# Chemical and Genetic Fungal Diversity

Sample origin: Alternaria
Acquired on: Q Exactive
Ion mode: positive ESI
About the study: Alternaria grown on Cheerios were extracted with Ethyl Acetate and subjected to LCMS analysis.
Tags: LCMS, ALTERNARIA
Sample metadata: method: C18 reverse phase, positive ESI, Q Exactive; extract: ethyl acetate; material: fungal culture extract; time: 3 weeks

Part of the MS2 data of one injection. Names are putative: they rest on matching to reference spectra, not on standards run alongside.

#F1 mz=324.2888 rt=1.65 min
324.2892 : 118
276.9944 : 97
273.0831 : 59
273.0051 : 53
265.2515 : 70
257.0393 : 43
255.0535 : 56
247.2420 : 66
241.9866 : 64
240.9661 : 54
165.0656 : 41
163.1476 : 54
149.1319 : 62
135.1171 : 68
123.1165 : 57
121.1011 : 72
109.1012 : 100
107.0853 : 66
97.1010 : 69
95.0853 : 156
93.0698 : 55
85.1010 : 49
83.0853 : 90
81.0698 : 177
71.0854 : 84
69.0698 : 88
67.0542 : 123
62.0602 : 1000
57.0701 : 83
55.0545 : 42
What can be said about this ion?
Fragments are those of a N-acylethanolamine. Mass fits NAE 18:2, C20H37NO2, as [M+H]+.
Assigned peaks: m/z 55.0545 C4H7+ | m/z 57.0701 C4H9+ | m/z 62.0602 C2H8NO+ | m/z 67.0542 C5H7+ | m/z 69.0698 C5H9+ | m/z 71.0854 C5H11+ | m/z 81.0698 C6H9+ | m/z 83.0853 C6H11+ | m/z 85.1010 C6H13+ | m/z 93.0698 C7H9+ | m/z 95.0853 C7H11+ | m/z 97.1010 C7H13+ | m/z 107.0853 C8H11+ | m/z 109.1012 C8H13+ | m/z 123.1165 C9H15+ | m/z 135.1171 C10H15+ | m/z 149.1319 C11H17+ | m/z 163.1476 C12H19+ | m/z 247.2420 C18H31+ | m/z 265.2515 C18H33O+ | m/z 324.2892 C20H38NO2+ precursor

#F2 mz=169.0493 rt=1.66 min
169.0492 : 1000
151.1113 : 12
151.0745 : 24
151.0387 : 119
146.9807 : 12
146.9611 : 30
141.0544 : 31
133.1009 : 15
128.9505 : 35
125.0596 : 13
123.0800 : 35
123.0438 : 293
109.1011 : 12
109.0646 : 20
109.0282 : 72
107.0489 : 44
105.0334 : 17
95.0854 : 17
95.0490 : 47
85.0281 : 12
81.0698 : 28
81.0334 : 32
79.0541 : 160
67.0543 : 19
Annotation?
The ion is C8H9O4+.
Assigned peaks: m/z 67.0543 C5H7+ | m/z 79.0541 C6H7+ | m/z 81.0334 C5H5O+ | m/z 81.0698 C6H9+ | m/z 85.0281 C4H5O2+ | m/z 95.0490 C6H7O+ | m/z 105.0334 C7H5O+ | m/z 107.0489 C7H7O+ | m/z 109.0282 C6H5O2+ | m/z 123.0438 C7H7O2+ | m/z 125.0596 C7H9O2+ | m/z 141.0544 C7H9O3+ | m/z 151.0387 C8H7O3+ | m/z 169.0492 C8H9O4+ precursor

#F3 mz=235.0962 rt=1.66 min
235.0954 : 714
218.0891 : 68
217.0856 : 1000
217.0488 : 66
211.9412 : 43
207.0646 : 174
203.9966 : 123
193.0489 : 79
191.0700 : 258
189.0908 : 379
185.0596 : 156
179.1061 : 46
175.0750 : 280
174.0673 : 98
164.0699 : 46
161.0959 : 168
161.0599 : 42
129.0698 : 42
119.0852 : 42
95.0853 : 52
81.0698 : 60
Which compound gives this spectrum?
C13H15O4+; most likely C13H14O4 as [M+H]+. No structure assigned.
Assigned peaks: m/z 81.0698 C6H9+ | m/z 95.0853 C7H11+ | m/z 119.0852 C9H11+ | m/z 129.0698 C10H9+ | m/z 161.0599 C10H9O2+ | m/z 161.0959 C11H13O+ | m/z 175.0750 C11H11O2+ | m/z 179.1061 C11H15O2+ | m/z 185.0596 C12H9O2+ | m/z 189.0908 C12H13O2+ | m/z 191.0700 C11H11O3+ | m/z 193.0489 C10H9O4+ | m/z 207.0646 C11H11O4+ | m/z 217.0856 C13H13O3+ | m/z 235.0954 C13H15O4+ precursor

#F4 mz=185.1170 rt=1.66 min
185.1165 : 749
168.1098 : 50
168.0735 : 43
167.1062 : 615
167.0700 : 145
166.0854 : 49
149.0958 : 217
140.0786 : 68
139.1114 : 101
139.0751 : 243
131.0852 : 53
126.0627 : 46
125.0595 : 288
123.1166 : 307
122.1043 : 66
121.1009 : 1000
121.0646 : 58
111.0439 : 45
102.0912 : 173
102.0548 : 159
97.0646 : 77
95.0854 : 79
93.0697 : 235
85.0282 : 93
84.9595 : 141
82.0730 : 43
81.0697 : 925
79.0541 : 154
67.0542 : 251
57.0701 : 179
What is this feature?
C10H17O3+; most likely C10H16O3 as [M+H]+. No structure assigned.
Assigned peaks: m/z 57.0701 C4H9+ | m/z 67.0542 C5H7+ | m/z 79.0541 C6H7+ | m/z 81.0697 C6H9+ | m/z 85.0282 C4H5O2+ | m/z 93.0697 C7H9+ | m/z 95.0854 C7H11+ | m/z 97.0646 C6H9O+ | m/z 111.0439 C6H7O2+ | m/z 121.0646 C8H9O+ | m/z 123.1166 C9H15+ | m/z 125.0595 C7H9O2+ | m/z 131.0852 C10H11+ | m/z 139.0751 C8H11O2+ | m/z 139.1114 C9H15O+ | m/z 149.0958 C10H13O+ | m/z 167.1062 C10H15O2+ | m/z 185.1165 C10H17O3+ precursor

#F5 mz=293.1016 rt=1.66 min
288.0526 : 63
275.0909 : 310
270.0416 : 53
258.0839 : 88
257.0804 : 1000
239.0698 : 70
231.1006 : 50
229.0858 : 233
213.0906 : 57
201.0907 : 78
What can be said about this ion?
Level 3: C15H16O6 | [M+H]+ | Altenuene or isomer | COc1cc(O)c2c(c1)C1=CC(O)C(O)CC1(C)OC2=O.
Assigned peaks: m/z 201.0907 C13H13O2+ | m/z 213.0906 C14H13O2+ | m/z 229.0858 C14H13O3+ | m/z 231.1006 C14H15O3+ | m/z 239.0698 C15H11O3+ | m/z 257.0804 C15H13O4+ | m/z 275.0909 C15H15O5+

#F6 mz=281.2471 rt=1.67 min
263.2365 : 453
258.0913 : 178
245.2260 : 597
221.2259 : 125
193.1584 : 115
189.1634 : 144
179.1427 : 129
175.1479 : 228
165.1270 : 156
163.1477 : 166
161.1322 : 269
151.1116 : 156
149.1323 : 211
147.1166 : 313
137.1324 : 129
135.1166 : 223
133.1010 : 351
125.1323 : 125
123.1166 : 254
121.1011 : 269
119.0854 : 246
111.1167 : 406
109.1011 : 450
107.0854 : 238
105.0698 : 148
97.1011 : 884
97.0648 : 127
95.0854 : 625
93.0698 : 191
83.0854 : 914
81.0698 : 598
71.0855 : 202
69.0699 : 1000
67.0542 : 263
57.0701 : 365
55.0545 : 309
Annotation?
The ion is C18H33O2+. Class: Fatty Acyls.
Assigned peaks: m/z 55.0545 C4H7+ | m/z 57.0701 C4H9+ | m/z 67.0542 C5H7+ | m/z 69.0699 C5H9+ | m/z 71.0855 C5H11+ | m/z 81.0698 C6H9+ | m/z 83.0854 C6H11+ | m/z 93.0698 C7H9+ | m/z 95.0854 C7H11+ | m/z 97.0648 C6H9O+ | m/z 97.1011 C7H13+ | m/z 105.0698 C8H9+ | m/z 107.0854 C8H11+ | m/z 109.1011 C8H13+ | m/z 111.1167 C8H15+ | m/z 119.0854 C9H11+ | m/z 123.1166 C9H15+ | m/z 125.1323 C9H17+ | m/z 133.1010 C10H13+ | m/z 135.1166 C10H15+ | m/z 137.1324 C10H17+ | m/z 147.1166 C11H15+ | m/z 149.1323 C11H17+ | m/z 151.1116 C10H15O+ | m/z 163.1477 C12H19+ | m/z 165.1270 C11H17O+ | m/z 179.1427 C12H19O+ | m/z 193.1584 C13H21O+ | m/z 221.2259 C16H29+ | m/z 245.2260 C18H29+ | m/z 263.2365 C18H31O+

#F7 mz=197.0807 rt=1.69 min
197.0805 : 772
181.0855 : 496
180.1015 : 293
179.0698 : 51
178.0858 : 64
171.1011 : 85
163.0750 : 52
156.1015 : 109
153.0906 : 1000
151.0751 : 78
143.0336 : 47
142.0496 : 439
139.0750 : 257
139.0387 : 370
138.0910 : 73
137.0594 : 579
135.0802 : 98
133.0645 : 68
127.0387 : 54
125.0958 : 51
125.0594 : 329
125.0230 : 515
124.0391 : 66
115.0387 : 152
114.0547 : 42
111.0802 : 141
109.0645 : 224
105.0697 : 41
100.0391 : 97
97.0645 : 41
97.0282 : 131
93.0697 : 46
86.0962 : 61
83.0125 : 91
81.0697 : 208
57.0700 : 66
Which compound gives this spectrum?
The ion is C10H13O4+.
Assigned peaks: m/z 57.0700 C4H9+ | m/z 81.0697 C6H9+ | m/z 83.0125 C4H3O2+ | m/z 93.0697 C7H9+ | m/z 97.0282 C5H5O2+ | m/z 97.0645 C6H9O+ | m/z 105.0697 C8H9+ | m/z 109.0645 C7H9O+ | m/z 111.0802 C7H11O+ | m/z 115.0387 C5H7O3+ | m/z 125.0230 C6H5O3+ | m/z 125.0594 C7H9O2+ | m/z 125.0958 C8H13O+ | m/z 127.0387 C6H7O3+ | m/z 133.0645 C9H9O+ | m/z 135.0802 C9H11O+ | m/z 137.0594 C8H9O2+ | m/z 139.0387 C7H7O3+ | m/z 139.0750 C8H11O2+ | m/z 143.0336 C6H7O4+ | m/z 151.0751 C9H11O2+ | m/z 153.0906 C9H13O2+ | m/z 179.0698 C10H11O3+ | m/z 197.0805 C10H13O4+ precursor

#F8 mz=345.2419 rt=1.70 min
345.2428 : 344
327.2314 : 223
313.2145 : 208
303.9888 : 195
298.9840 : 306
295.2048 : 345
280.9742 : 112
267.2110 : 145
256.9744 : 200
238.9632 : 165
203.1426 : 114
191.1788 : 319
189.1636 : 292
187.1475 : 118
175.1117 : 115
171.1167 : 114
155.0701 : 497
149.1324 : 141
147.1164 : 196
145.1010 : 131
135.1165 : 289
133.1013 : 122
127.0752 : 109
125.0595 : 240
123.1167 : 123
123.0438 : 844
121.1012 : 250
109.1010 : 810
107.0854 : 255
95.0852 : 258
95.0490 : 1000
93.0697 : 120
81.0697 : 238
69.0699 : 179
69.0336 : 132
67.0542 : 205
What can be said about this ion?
The ion is C22H33O3+.
Assigned peaks: m/z 67.0542 C5H7+ | m/z 69.0336 C4H5O+ | m/z 69.0699 C5H9+ | m/z 81.0697 C6H9+ | m/z 93.0697 C7H9+ | m/z 95.0490 C6H7O+ | m/z 95.0852 C7H11+ | m/z 107.0854 C8H11+ | m/z 109.1010 C8H13+ | m/z 123.0438 C7H7O2+ | m/z 123.1167 C9H15+ | m/z 125.0595 C7H9O2+ | m/z 127.0752 C7H11O2+ | m/z 133.1013 C10H13+ | m/z 135.1165 C10H15+ | m/z 145.1010 C11H13+ | m/z 147.1164 C11H15+ | m/z 149.1324 C11H17+ | m/z 155.0701 C8H11O3+ | m/z 171.1167 C13H15+ | m/z 175.1117 C12H15O+ | m/z 187.1475 C14H19+ | m/z 189.1636 C14H21+ | m/z 191.1788 C14H23+ | m/z 203.1426 C14H19O+ | m/z 267.2110 C20H27+ | m/z 295.2048 C21H27O+ | m/z 327.2314 C22H31O2+ | m/z 345.2428 C22H33O3+ precursor

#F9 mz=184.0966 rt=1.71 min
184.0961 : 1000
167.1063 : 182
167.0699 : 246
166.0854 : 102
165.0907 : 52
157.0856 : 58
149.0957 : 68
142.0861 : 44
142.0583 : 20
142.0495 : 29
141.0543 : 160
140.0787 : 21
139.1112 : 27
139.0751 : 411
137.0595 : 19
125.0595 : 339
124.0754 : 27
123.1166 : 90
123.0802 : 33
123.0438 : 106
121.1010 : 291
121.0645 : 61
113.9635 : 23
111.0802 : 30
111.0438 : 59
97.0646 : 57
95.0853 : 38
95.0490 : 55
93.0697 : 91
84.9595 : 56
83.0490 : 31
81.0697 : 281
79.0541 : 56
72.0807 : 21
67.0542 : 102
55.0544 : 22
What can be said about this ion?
The ion is C9H14NO3+.
Assigned peaks: m/z 55.0544 C4H7+ | m/z 67.0542 C5H7+ | m/z 72.0807 C4H10N+ | m/z 79.0541 C6H7+ | m/z 81.0697 C6H9+ | m/z 83.0490 C5H7O+ | m/z 93.0697 C7H9+ | m/z 95.0490 C6H7O+ | m/z 95.0853 C7H11+ | m/z 97.0646 C6H9O+ | m/z 111.0438 C6H7O2+ | m/z 111.0802 C7H11O+ | m/z 121.0645 C8H9O+ | m/z 123.0438 C7H7O2+ | m/z 123.0802 C8H11O+ | m/z 124.0754 C7H10NO+ | m/z 125.0595 C7H9O2+ | m/z 137.0595 C8H9O2+ | m/z 139.0751 C8H11O2+ | m/z 141.0543 C7H9O3+ | m/z 142.0495 C6H8NO3+ | m/z 142.0861 C7H12NO2+ | m/z 157.0856 C8H13O3+ | m/z 166.0854 C9H12NO2+ | m/z 167.0699 C9H11O3+ | m/z 184.0961 C9H14NO3+ precursor

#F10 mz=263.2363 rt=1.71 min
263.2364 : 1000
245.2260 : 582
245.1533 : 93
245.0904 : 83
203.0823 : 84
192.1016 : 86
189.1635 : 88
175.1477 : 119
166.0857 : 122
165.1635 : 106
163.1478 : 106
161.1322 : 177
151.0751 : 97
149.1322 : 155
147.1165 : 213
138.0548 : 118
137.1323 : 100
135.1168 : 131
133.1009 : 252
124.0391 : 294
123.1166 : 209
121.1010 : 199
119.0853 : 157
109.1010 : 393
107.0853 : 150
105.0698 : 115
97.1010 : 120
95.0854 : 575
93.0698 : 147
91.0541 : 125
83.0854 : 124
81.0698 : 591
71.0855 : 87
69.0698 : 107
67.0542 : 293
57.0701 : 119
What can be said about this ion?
The ion is C18H31O+.
Assigned peaks: m/z 57.0701 C4H9+ | m/z 67.0542 C5H7+ | m/z 69.0698 C5H9+ | m/z 71.0855 C5H11+ | m/z 81.0698 C6H9+ | m/z 83.0854 C6H11+ | m/z 91.0541 C7H7+ | m/z 93.0698 C7H9+ | m/z 95.0854 C7H11+ | m/z 97.1010 C7H13+ | m/z 105.0698 C8H9+ | m/z 107.0853 C8H11+ | m/z 109.1010 C8H13+ | m/z 119.0853 C9H11+ | m/z 123.1166 C9H15+ | m/z 133.1009 C10H13+ | m/z 135.1168 C10H15+ | m/z 137.1323 C10H17+ | m/z 147.1165 C11H15+ | m/z 149.1322 C11H17+ | m/z 161.1322 C12H17+ | m/z 163.1478 C12H19+ | m/z 165.1635 C12H21+ | m/z 175.1477 C13H19+ | m/z 189.1635 C14H21+ | m/z 245.2260 C18H29+ | m/z 263.2364 C18H31O+ precursor

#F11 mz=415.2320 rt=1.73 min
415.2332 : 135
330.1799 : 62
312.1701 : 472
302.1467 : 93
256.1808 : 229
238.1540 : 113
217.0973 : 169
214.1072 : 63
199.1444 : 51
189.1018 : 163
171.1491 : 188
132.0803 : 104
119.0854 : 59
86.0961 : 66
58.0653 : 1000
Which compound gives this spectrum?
Tentoxin, C22H30N4O4, [M+H]+, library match (level 2). SMILES CC(C)CC1NC(=O)C(C)N(C)C(=O)CNC(=O)C(=Cc2ccccc2)N(C)C1=O Stereochemistry is not determined.
Assigned peaks: m/z 58.0653 C3H8N+ | m/z 86.0961 C5H12N+ | m/z 132.0803 C9H10N+ | m/z 171.1491 C9H19N2O+ | m/z 189.1018 C11H13N2O+ | m/z 199.1444 C10H19N2O2+ | m/z 217.0973 C12H13N2O2+ | m/z 238.1540 C12H20N3O2+ | m/z 256.1808 C16H22N3+ | m/z 312.1701 C18H22N3O2+ | m/z 330.1799 C18H24N3O3+ | m/z 415.2332 C22H31N4O4+ precursor

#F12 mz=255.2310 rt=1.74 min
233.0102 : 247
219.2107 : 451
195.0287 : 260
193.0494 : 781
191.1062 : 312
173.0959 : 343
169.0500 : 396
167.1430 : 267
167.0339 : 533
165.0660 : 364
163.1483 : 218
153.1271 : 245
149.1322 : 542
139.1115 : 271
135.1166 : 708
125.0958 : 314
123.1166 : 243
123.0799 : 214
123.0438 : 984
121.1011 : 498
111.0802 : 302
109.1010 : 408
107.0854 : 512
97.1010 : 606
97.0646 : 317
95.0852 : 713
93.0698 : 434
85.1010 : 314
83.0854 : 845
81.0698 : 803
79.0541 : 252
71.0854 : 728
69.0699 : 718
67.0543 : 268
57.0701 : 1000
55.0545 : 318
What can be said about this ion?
The ion is C16H31O2+.
Assigned peaks: m/z 55.0545 C4H7+ | m/z 57.0701 C4H9+ | m/z 67.0543 C5H7+ | m/z 69.0699 C5H9+ | m/z 71.0854 C5H11+ | m/z 79.0541 C6H7+ | m/z 81.0698 C6H9+ | m/z 83.0854 C6H11+ | m/z 85.1010 C6H13+ | m/z 93.0698 C7H9+ | m/z 95.0852 C7H11+ | m/z 97.0646 C6H9O+ | m/z 97.1010 C7H13+ | m/z 107.0854 C8H11+ | m/z 109.1010 C8H13+ | m/z 111.0802 C7H11O+ | m/z 123.0799 C8H11O+ | m/z 123.1166 C9H15+ | m/z 125.0958 C8H13O+ | m/z 135.1166 C10H15+ | m/z 139.1115 C9H15O+ | m/z 153.1271 C10H17O+ | m/z 167.1430 C11H19O+ | m/z 219.2107 C16H27+

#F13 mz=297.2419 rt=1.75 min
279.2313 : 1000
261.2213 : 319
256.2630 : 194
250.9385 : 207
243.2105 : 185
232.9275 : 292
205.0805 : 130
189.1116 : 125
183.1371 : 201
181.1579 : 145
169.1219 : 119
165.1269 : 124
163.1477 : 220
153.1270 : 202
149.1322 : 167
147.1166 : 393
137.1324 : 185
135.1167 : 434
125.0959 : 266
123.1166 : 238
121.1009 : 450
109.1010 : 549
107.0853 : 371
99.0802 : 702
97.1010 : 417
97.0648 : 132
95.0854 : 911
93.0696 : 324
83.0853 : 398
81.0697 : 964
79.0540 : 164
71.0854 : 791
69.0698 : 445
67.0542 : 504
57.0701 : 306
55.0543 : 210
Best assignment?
The ion is C18H33O3+.
Assigned peaks: m/z 55.0543 C4H7+ | m/z 57.0701 C4H9+ | m/z 67.0542 C5H7+ | m/z 69.0698 C5H9+ | m/z 71.0854 C5H11+ | m/z 79.0540 C6H7+ | m/z 81.0697 C6H9+ | m/z 83.0853 C6H11+ | m/z 93.0696 C7H9+ | m/z 95.0854 C7H11+ | m/z 97.0648 C6H9O+ | m/z 97.1010 C7H13+ | m/z 99.0802 C6H11O+ | m/z 107.0853 C8H11+ | m/z 109.1010 C8H13+ | m/z 123.1166 C9H15+ | m/z 125.0959 C8H13O+ | m/z 135.1167 C10H15+ | m/z 137.1324 C10H17+ | m/z 147.1166 C11H15+ | m/z 149.1322 C11H17+ | m/z 153.1270 C10H17O+ | m/z 163.1477 C12H19+ | m/z 165.1269 C11H17O+ | m/z 169.1219 C10H17O2+ | m/z 181.1579 C12H21O+ | m/z 183.1371 C11H19O2+ | m/z 243.2105 C18H27+ | m/z 261.2213 C18H29O+ | m/z 279.2313 C18H31O2+

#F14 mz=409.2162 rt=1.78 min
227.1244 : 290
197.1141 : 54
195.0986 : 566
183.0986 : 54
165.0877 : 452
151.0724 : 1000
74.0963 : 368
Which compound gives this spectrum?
Not annotated.

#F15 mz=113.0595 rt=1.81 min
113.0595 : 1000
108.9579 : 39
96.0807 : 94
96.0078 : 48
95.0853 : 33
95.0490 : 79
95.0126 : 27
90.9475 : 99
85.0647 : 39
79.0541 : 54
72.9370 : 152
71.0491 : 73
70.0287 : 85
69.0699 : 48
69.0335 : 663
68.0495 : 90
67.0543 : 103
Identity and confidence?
The ion is C6H9O2+.
Possible structures for C6H10O3 [M+H-H2O]+ (probability): (Hydroxyethyl)methacrylate, C=C(C)C(=O)OCCO 14% | none of these 86%
Assigned peaks: m/z 67.0543 C5H7+ | m/z 69.0335 C4H5O+ | m/z 69.0699 C5H9+ | m/z 71.0491 C4H7O+ | m/z 85.0647 C5H9O+ | m/z 95.0490 C6H7O+ | m/z 113.0595 C6H9O2+ precursor

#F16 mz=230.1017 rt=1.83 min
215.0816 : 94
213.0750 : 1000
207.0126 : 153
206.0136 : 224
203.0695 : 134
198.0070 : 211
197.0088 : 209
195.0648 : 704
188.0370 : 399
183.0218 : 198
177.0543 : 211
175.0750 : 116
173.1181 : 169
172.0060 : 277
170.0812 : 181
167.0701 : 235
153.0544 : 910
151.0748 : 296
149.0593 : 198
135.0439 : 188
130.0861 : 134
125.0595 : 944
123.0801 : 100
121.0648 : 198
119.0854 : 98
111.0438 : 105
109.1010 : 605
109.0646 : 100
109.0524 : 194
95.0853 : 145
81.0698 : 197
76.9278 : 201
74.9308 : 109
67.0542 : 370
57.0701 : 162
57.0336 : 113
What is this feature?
C10H16NO5+; most likely C10H12O5 as [M+NH4]+. No structure assigned.
Assigned peaks: m/z 57.0336 C3H5O+ | m/z 57.0701 C4H9+ | m/z 67.0542 C5H7+ | m/z 81.0698 C6H9+ | m/z 95.0853 C7H11+ | m/z 109.0646 C7H9O+ | m/z 109.1010 C8H13+ | m/z 111.0438 C6H7O2+ | m/z 119.0854 C9H11+ | m/z 121.0648 C8H9O+ | m/z 123.0801 C8H11O+ | m/z 125.0595 C7H9O2+ | m/z 135.0439 C8H7O2+ | m/z 149.0593 C9H9O2+ | m/z 151.0748 C9H11O2+ | m/z 153.0544 C8H9O3+ | m/z 167.0701 C9H11O3+ | m/z 170.0812 C8H12NO3+ | m/z 177.0543 C10H9O3+ | m/z 195.0648 C10H11O4+ | m/z 213.0750 C10H13O5+

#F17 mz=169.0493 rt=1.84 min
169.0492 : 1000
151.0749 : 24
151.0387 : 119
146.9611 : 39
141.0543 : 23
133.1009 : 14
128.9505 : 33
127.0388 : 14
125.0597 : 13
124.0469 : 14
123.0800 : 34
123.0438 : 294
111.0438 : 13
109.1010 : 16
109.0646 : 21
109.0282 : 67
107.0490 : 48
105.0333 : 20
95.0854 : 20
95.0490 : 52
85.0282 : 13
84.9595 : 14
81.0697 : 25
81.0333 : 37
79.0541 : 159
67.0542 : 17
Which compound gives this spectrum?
The ion is C8H9O4+.
Assigned peaks: m/z 67.0542 C5H7+ | m/z 79.0541 C6H7+ | m/z 81.0333 C5H5O+ | m/z 81.0697 C6H9+ | m/z 85.0282 C4H5O2+ | m/z 95.0490 C6H7O+ | m/z 105.0333 C7H5O+ | m/z 107.0490 C7H7O+ | m/z 109.0282 C6H5O2+ | m/z 111.0438 C6H7O2+ | m/z 123.0438 C7H7O2+ | m/z 125.0597 C7H9O2+ | m/z 127.0388 C6H7O3+ | m/z 141.0543 C7H9O3+ | m/z 151.0387 C8H7O3+ | m/z 169.0492 C8H9O4+ precursor

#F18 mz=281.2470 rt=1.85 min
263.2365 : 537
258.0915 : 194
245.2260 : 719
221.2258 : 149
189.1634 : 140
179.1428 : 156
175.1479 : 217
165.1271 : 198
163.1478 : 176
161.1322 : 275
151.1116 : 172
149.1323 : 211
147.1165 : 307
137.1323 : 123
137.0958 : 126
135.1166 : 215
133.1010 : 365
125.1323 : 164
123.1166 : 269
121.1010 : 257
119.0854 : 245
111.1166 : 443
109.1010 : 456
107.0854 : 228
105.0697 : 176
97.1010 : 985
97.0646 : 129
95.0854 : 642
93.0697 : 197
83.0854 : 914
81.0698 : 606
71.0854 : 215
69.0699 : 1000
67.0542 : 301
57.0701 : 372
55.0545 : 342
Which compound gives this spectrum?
The ion is C18H33O2+.
Assigned peaks: m/z 55.0545 C4H7+ | m/z 57.0701 C4H9+ | m/z 67.0542 C5H7+ | m/z 69.0699 C5H9+ | m/z 71.0854 C5H11+ | m/z 81.0698 C6H9+ | m/z 83.0854 C6H11+ | m/z 93.0697 C7H9+ | m/z 95.0854 C7H11+ | m/z 97.0646 C6H9O+ | m/z 97.1010 C7H13+ | m/z 105.0697 C8H9+ | m/z 107.0854 C8H11+ | m/z 109.1010 C8H13+ | m/z 111.1166 C8H15+ | m/z 119.0854 C9H11+ | m/z 123.1166 C9H15+ | m/z 125.1323 C9H17+ | m/z 133.1010 C10H13+ | m/z 135.1166 C10H15+ | m/z 137.0958 C9H13O+ | m/z 137.1323 C10H17+ | m/z 147.1165 C11H15+ | m/z 149.1323 C11H17+ | m/z 151.1116 C10H15O+ | m/z 163.1478 C12H19+ | m/z 165.1271 C11H17O+ | m/z 179.1428 C12H19O+ | m/z 221.2258 C16H29+ | m/z 245.2260 C18H29+ | m/z 263.2365 C18H31O+
